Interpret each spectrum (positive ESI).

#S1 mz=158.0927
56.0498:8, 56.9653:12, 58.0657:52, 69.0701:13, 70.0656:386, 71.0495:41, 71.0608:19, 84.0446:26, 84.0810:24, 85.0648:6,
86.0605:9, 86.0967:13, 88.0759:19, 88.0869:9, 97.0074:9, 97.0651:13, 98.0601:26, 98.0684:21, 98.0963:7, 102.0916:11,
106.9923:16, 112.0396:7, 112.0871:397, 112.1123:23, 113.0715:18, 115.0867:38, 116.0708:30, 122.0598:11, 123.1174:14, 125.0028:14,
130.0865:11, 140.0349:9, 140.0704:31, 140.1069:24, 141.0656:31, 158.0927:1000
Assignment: Ion C6H12N3O2+, likely [M+H]+ of C6H11N3O2; structure open. Likely class: Carboxylic acids and derivatives. (p = 0.94). Elutes at 21 s.
Candidates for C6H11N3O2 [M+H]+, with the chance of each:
30% 2-amino-5-(cyanoamino)pentanoic acid, N#CNCCCC(N)C(=O)O
23% NC1=NCCCC(C(=O)O)N1
4% 2-amino-2-(propyliminomethylimino)acetic acid, CCCN=CN=C(N)C(=O)O
43% not listed
Annotated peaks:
158.0927 C6H12N3O2+ precursor
141.0656 C6H9N2O2+
116.0708 C5H10NO2+
115.0867 C5H11N2O+
113.0715 C5H9N2O+
112.0871 C5H10N3+
98.0601 C5H8NO+
88.0759 C4H10NO+
84.0810 C5H10N+
84.0446 C4H6NO+
71.0608 C3H7N2+
71.0495 C4H7O+
70.0656 C4H8N+
58.0657 C3H8N+

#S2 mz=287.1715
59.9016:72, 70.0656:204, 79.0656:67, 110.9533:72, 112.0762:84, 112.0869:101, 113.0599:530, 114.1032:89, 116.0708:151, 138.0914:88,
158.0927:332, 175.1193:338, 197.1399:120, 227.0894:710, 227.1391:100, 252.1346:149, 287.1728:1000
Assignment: Ion C12H23N4O4+, likely [M+H]+ of C12H22N4O4; structure open. (p = 0.94). Elutes at 29 s.
Candidates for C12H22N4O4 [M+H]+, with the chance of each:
12% CC(=O)CCCC(=O)NC(CCCNC(=N)N)C(=O)O (in silico)
5% CC(=CC(=O)NC(CCCNC(=N)N)C(=O)O)CCO (in silico)
83% not listed
Annotated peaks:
287.1728 C12H23N4O4+ precursor
252.1346 C12H18N3O3+
227.1391 C11H19N2O3+
227.0894 C9H13N3O4+•
197.1399 C9H17N4O+
175.1193 C6H15N4O2+
158.0927 C6H12N3O2+
138.0914 C8H12NO+
116.0708 C5H10NO2+
114.1032 C5H12N3+
113.0599 C6H9O2+
112.0869 C5H10N3+
112.0762 C6H10NO+
70.0656 C4H8N+

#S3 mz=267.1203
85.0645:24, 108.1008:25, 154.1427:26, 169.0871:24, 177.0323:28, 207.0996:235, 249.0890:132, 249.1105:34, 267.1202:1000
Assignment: Ion C12H20NaO5+, likely [M+Na]+ of C12H20O5; structure open. (p = 0.93). Elutes at 53 s.
Annotated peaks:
267.1202 C12H20NaO5+ precursor
249.1105 C12H18NaO4+
207.0996 C10H16NaO3+
169.0871 C9H13O3+
85.0645 C5H9O+

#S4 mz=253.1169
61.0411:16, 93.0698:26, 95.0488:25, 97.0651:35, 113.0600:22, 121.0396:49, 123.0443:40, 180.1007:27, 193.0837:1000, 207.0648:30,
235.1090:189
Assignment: Unassigned. Elutes at 67 s.

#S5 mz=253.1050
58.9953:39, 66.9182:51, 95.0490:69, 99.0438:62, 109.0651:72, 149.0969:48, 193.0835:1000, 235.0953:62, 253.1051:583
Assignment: Ion C11H18NaO5+, likely [M+Na]+ of C11H18O5; structure open. (p = 0.97). Elutes at 76 s.
Annotated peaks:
253.1051 C11H18NaO5+ precursor
235.0953 C11H16NaO4+
193.0835 C9H14NaO3+
149.0969 C10H13O+
109.0651 C7H9O+
99.0438 C5H7O2+
95.0490 C6H7O+

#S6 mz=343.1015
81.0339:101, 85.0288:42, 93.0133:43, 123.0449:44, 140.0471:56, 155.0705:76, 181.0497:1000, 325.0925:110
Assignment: The ion is C15H19O9+. Likely class: Tannins. (p = 1.00). Elutes at 97 s.
Annotated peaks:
325.0925 C15H17O8+
181.0497 C9H9O4+
155.0705 C8H11O3+
123.0449 C7H7O2+
85.0288 C4H5O2+
81.0339 C5H5O+

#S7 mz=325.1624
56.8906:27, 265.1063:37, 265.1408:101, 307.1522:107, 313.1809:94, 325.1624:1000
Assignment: The ion is C15H26NaO6+. (p = 0.97). Elutes at 112 s.
Annotated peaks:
325.1624 C15H26NaO6+ precursor
307.1522 C15H24NaO5+
265.1408 C13H22NaO4+

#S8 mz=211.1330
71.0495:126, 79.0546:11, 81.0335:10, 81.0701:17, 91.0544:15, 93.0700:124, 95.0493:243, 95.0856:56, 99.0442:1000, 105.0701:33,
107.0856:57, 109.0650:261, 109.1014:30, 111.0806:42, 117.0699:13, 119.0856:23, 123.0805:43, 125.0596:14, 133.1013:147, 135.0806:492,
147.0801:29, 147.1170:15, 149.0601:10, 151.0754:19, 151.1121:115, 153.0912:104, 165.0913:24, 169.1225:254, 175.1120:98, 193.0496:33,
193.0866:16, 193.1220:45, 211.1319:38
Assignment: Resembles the [M+H-H2O]+ spectrum of 4-[(1S,2R,4S)-1,2,4-trihydroxy-2,6,6-trimethylcyclohexyl]but-3-en-2-one (CC(=O)C=CC1(O)C(C)(C)CC(O)CC1(C)O, m/z 225.1485); the precursor differs by -CH2. (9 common, 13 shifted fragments) Ion formula C12H19O3+. The scaffold is a hypothesis. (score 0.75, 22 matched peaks). Elutes at 121 s.
Annotated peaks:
211.1319 C12H19O3+ precursor
193.1220 C12H17O2+
169.1225 C10H17O2+
153.0912 C9H13O2+
151.1121 C10H15O+
147.1170 C11H15+
147.0801 C10H11O+
135.0806 C9H11O+
133.1013 C10H13+
123.0805 C8H11O+
119.0856 C9H11+
117.0699 C9H9+
109.1014 C8H13+
109.0650 C7H9O+
107.0856 C8H11+
105.0701 C8H9+
99.0442 C5H7O2+
95.0856 C7H11+
95.0493 C6H7O+
93.0700 C7H9+
91.0544 C7H7+
81.0701 C6H9+
81.0335 C5H5O+
79.0546 C6H7+
71.0495 C4H7O+

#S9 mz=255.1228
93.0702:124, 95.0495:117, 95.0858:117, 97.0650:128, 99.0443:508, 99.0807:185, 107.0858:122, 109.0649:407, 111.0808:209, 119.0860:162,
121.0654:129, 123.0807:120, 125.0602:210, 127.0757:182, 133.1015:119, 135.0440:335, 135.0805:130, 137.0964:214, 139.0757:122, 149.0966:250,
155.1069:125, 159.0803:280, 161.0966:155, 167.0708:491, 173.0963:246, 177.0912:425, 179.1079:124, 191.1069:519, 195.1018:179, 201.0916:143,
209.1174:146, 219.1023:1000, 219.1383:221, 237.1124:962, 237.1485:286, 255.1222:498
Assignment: Ion C13H19O5+, likely [M+H]+ of C13H18O5; structure open. (p = 0.84). Elutes at 135 s.
Annotated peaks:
255.1222 C13H19O5+ precursor
237.1124 C13H17O4+
219.1023 C13H15O3+
209.1174 C12H17O3+
201.0916 C13H13O2+
195.1018 C11H15O3+
191.1069 C12H15O2+
179.1079 C11H15O2+
177.0912 C11H13O2+
173.0963 C12H13O+
167.0708 C9H11O3+
161.0966 C11H13O+
159.0803 C11H11O+
155.1069 C9H15O2+
149.0966 C10H13O+
139.0757 C8H11O2+
137.0964 C9H13O+
135.0805 C9H11O+
135.0440 C8H7O2+
133.1015 C10H13+
127.0757 C7H11O2+
125.0602 C7H9O2+
123.0807 C8H11O+
121.0654 C8H9O+
119.0860 C9H11+
111.0808 C7H11O+
109.0649 C7H9O+
107.0858 C8H11+
99.0807 C6H11O+
99.0443 C5H7O2+
97.0650 C6H9O+
95.0858 C7H11+
95.0495 C6H7O+
93.0702 C7H9+

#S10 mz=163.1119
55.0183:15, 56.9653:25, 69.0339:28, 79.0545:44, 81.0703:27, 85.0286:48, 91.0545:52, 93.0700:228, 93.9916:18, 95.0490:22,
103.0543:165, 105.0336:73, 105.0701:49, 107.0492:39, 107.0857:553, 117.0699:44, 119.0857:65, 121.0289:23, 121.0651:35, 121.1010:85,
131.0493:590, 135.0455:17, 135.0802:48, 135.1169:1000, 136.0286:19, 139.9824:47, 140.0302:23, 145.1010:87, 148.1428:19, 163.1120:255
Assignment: The ion is C11H15O+. (p = 1.00). Elutes at 137 s.
Annotated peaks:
163.1120 C11H15O+ precursor
145.1010 C11H13+
135.1169 C10H15+
135.0802 C9H11O+
121.1010 C9H13+
119.0857 C9H11+
117.0699 C9H9+
107.0857 C8H11+
105.0701 C8H9+
105.0336 C7H5O+
103.0543 C8H7+
93.0700 C7H9+
91.0545 C7H7+
79.0545 C6H7+

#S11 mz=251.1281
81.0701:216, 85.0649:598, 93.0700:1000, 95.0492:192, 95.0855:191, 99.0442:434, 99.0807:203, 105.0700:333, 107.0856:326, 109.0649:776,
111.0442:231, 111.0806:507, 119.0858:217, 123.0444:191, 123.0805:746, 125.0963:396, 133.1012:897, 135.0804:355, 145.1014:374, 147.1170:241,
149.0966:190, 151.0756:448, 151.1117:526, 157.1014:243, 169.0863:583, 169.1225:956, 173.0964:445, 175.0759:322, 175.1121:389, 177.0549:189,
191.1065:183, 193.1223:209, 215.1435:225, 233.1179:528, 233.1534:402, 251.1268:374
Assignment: The ion is C14H19O4+. (p = 0.99). Elutes at 172 s.
Annotated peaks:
251.1268 C14H19O4+ precursor
233.1179 C14H17O3+
193.1223 C12H17O2+
191.1065 C12H15O2+
177.0549 C10H9O3+
175.1121 C12H15O+
175.0759 C11H11O2+
173.0964 C12H13O+
169.1225 C10H17O2+
169.0863 C9H13O3+
157.1014 C12H13+
151.1117 C10H15O+
151.0756 C9H11O2+
149.0966 C10H13O+
147.1170 C11H15+
145.1014 C11H13+
135.0804 C9H11O+
133.1012 C10H13+
125.0963 C8H13O+
123.0805 C8H11O+
123.0444 C7H7O2+
119.0858 C9H11+
111.0806 C7H11O+
111.0442 C6H7O2+
109.0649 C7H9O+
107.0856 C8H11+
105.0700 C8H9+
99.0807 C6H11O+
99.0442 C5H7O2+
95.0855 C7H11+
95.0492 C6H7O+
93.0700 C7H9+
85.0649 C5H9O+
81.0701 C6H9+

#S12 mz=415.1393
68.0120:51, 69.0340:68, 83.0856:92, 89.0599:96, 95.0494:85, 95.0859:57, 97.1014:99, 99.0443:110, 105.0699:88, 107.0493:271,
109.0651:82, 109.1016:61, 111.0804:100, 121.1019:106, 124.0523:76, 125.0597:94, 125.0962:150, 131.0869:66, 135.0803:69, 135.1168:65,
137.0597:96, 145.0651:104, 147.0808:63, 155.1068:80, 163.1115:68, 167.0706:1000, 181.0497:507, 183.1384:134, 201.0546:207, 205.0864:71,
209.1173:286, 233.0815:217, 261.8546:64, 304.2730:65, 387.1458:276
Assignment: Ion C22H23O8+, likely [M+H]+ of C22H22O8; structure open. (p = 0.73). Elutes at 193 s.
Candidates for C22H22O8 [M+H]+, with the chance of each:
35% COc1cc(C=C(C=O)C(C=O)=Cc2cc(OC)c(O)c(OC)c2)cc(OC)c1O
65% not listed
Annotated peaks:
233.0815 C13H13O4+
209.1173 C12H17O3+
205.0864 C12H13O3+
201.0546 C12H9O3+
181.0497 C9H9O4+
167.0706 C9H11O3+
163.1115 C11H15O+
155.1068 C9H15O2+
147.0808 C10H11O+
145.0651 C10H9O+
137.0597 C8H9O2+
135.1168 C10H15+
135.0803 C9H11O+
125.0962 C8H13O+
125.0597 C7H9O2+
121.1019 C9H13+
111.0804 C7H11O+
109.1016 C8H13+
109.0651 C7H9O+
107.0493 C7H7O+
105.0699 C8H9+
99.0443 C5H7O2+
97.1014 C7H13+
95.0859 C7H11+
95.0494 C6H7O+
89.0599 C4H9O2+
83.0856 C6H11+
69.0340 C4H5O+

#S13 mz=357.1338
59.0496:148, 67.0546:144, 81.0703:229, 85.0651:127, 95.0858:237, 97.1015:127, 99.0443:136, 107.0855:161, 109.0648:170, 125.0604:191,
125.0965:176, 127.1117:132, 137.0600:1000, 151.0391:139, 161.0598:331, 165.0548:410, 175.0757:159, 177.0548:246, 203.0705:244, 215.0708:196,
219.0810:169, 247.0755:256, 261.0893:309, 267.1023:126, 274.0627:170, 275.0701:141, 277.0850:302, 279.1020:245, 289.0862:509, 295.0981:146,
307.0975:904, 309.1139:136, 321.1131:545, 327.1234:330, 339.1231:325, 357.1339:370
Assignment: The ion is C20H21O6+. (p = 1.00). Elutes at 213 s.
Annotated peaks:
357.1339 C20H21O6+ precursor
339.1231 C20H19O5+
327.1234 C19H19O5+
321.1131 C20H17O4+
307.0975 C19H15O4+
289.0862 C19H13O3+
279.1020 C18H15O3+
275.0701 C18H11O3+
274.0627 C18H10O3+•
267.1023 C17H15O3+
247.0755 C17H11O2+
219.0810 C16H11O+
215.0708 C13H11O3+
203.0705 C12H11O3+
177.0548 C10H9O3+
175.0757 C11H11O2+
165.0548 C9H9O3+
161.0598 C10H9O2+
151.0391 C8H7O3+
137.0600 C8H9O2+
127.1117 C8H15O+
125.0965 C8H13O+
125.0604 C7H9O2+
109.0648 C7H9O+
107.0855 C8H11+
99.0443 C5H7O2+
97.1015 C7H13+
95.0858 C7H11+
85.0651 C5H9O+
81.0703 C6H9+
67.0546 C5H7+
59.0496 C3H7O+

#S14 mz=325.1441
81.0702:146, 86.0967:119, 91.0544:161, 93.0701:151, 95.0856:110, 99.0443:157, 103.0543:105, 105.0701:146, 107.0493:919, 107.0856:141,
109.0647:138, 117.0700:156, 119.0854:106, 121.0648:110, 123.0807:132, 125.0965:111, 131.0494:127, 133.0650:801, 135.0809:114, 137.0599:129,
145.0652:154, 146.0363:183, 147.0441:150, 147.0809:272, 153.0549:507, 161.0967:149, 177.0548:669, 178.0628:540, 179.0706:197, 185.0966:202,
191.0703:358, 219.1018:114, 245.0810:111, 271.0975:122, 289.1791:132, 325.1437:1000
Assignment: Precursor ion composition C20H21O4+; no structure assigned. Elutes at 222 s.
Annotated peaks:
325.1437 C20H21O4+ precursor
271.0975 C16H15O4+
245.0810 C14H13O4+
219.1018 C13H15O3+
191.0703 C11H11O3+
185.0966 C13H13O+
179.0706 C10H11O3+
178.0628 C10H10O3+•
177.0548 C10H9O3+
161.0967 C11H13O+
153.0549 C8H9O3+
147.0809 C10H11O+
147.0441 C9H7O2+
146.0363 C9H6O2+•
145.0652 C10H9O+
137.0599 C8H9O2+
135.0809 C9H11O+
133.0650 C9H9O+
131.0494 C9H7O+
125.0965 C8H13O+
123.0807 C8H11O+
121.0648 C8H9O+
119.0854 C9H11+
117.0700 C9H9+
109.0647 C7H9O+
107.0856 C8H11+
107.0493 C7H7O+
105.0701 C8H9+
103.0543 C8H7+
99.0443 C5H7O2+
95.0856 C7H11+
93.0701 C7H9+
91.0544 C7H7+
81.0702 C6H9+

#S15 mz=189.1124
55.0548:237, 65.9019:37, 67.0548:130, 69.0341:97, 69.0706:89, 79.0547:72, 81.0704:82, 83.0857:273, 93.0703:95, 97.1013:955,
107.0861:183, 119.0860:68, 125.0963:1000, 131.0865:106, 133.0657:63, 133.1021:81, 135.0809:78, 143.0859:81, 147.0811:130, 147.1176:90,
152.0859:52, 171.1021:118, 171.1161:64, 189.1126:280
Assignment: The ion is C9H17O4+. (p = 1.00). Elutes at 243 s.
Annotated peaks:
189.1126 C9H17O4+ precursor
171.1021 C9H15O3+
135.0809 C9H11O+
125.0963 C8H13O+
107.0861 C8H11+
97.1013 C7H13+
93.0703 C7H9+
83.0857 C6H11+
81.0704 C6H9+
79.0547 C6H7+
69.0706 C5H9+
69.0341 C4H5O+
67.0548 C5H7+
55.0548 C4H7+

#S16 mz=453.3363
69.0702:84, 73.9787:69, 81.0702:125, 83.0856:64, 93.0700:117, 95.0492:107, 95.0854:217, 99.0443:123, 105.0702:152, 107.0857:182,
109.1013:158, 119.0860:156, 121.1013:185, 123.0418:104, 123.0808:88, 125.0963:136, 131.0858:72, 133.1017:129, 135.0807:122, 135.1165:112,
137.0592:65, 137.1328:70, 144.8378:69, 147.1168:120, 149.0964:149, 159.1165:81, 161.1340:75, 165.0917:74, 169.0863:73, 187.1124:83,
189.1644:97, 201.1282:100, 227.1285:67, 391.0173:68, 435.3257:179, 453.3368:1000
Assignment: The ion is C30H45O3+. (p = 0.99). Elutes at 254 s.
Annotated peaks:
453.3368 C30H45O3+ precursor
435.3257 C30H43O2+
201.1282 C14H17O+
189.1644 C14H21+
187.1124 C13H15O+
169.0863 C9H13O3+
165.0917 C10H13O2+
159.1165 C12H15+
149.0964 C10H13O+
147.1168 C11H15+
137.1328 C10H17+
137.0592 C8H9O2+
135.1165 C10H15+
135.0807 C9H11O+
133.1017 C10H13+
131.0858 C10H11+
125.0963 C8H13O+
123.0808 C8H11O+
121.1013 C9H13+
119.0860 C9H11+
109.1013 C8H13+
107.0857 C8H11+
105.0702 C8H9+
99.0443 C5H7O2+
95.0854 C7H11+
95.0492 C6H7O+
93.0700 C7H9+
83.0856 C6H11+
81.0702 C6H9+
69.0702 C5H9+

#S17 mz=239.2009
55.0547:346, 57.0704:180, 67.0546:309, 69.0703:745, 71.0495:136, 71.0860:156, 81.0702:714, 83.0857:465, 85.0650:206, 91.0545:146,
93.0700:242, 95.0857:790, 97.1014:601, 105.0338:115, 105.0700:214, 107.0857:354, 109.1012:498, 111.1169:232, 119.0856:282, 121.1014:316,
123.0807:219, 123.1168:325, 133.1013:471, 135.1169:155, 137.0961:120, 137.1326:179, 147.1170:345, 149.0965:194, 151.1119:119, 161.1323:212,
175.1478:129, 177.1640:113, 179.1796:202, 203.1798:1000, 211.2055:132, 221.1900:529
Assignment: Level 3: related to the [M+H-H2O]+ ion of 16-hydroxypalmitic acid, O=C(O)CCCCCCCCCCCCCCCO, with -CH4 (-16.0313 Da). 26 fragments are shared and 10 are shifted. Ion formula C15H27O2+. Treat the relationship as a lead only. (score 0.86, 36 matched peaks). Elutes at 300 s.
Annotated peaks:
221.1900 C15H25O+
203.1798 C15H23+
179.1796 C13H23+
177.1640 C13H21+
161.1323 C12H17+
151.1119 C10H15O+
137.1326 C10H17+
137.0961 C9H13O+
135.1169 C10H15+
123.1168 C9H15+
123.0807 C8H11O+
121.1014 C9H13+
119.0856 C9H11+
111.1169 C8H15+
109.1012 C8H13+
107.0857 C8H11+
105.0700 C8H9+
97.1014 C7H13+
95.0857 C7H11+
93.0700 C7H9+
91.0545 C7H7+
85.0650 C5H9O+
83.0857 C6H11+
81.0702 C6H9+
71.0860 C5H11+
71.0495 C4H7O+
69.0703 C5H9+
67.0546 C5H7+
57.0704 C4H9+
55.0547 C4H7+

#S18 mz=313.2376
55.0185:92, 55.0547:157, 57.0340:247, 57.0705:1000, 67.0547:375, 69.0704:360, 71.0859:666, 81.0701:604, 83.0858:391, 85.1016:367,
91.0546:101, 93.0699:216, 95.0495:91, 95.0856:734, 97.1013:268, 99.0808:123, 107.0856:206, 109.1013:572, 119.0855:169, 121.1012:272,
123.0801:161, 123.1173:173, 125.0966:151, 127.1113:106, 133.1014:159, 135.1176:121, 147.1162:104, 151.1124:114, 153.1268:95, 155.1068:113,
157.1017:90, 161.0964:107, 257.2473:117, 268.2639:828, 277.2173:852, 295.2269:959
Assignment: The ion is C18H33O4+. (p = 1.00). Elutes at 303 s.
Annotated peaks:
295.2269 C18H31O3+
277.2173 C18H29O2+
257.2473 C16H33O2+
161.0964 C11H13O+
157.1017 C12H13+
155.1068 C9H15O2+
153.1268 C10H17O+
151.1124 C10H15O+
147.1162 C11H15+
135.1176 C10H15+
133.1014 C10H13+
127.1113 C8H15O+
125.0966 C8H13O+
123.1173 C9H15+
123.0801 C8H11O+
121.1012 C9H13+
119.0855 C9H11+
109.1013 C8H13+
107.0856 C8H11+
99.0808 C6H11O+
97.1013 C7H13+
95.0856 C7H11+
95.0495 C6H7O+
93.0699 C7H9+
91.0546 C7H7+
85.1016 C6H13+
83.0858 C6H11+
81.0701 C6H9+
71.0859 C5H11+
69.0704 C5H9+
67.0547 C5H7+
57.0705 C4H9+
57.0340 C3H5O+
55.0547 C4H7+
55.0185 C3H3O+

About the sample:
Organism: Homo sapiens
Mass spectrometer: Q Exactive
Sample metadata: material: skin swab
Title: Pharm vs Control Skin study
Repository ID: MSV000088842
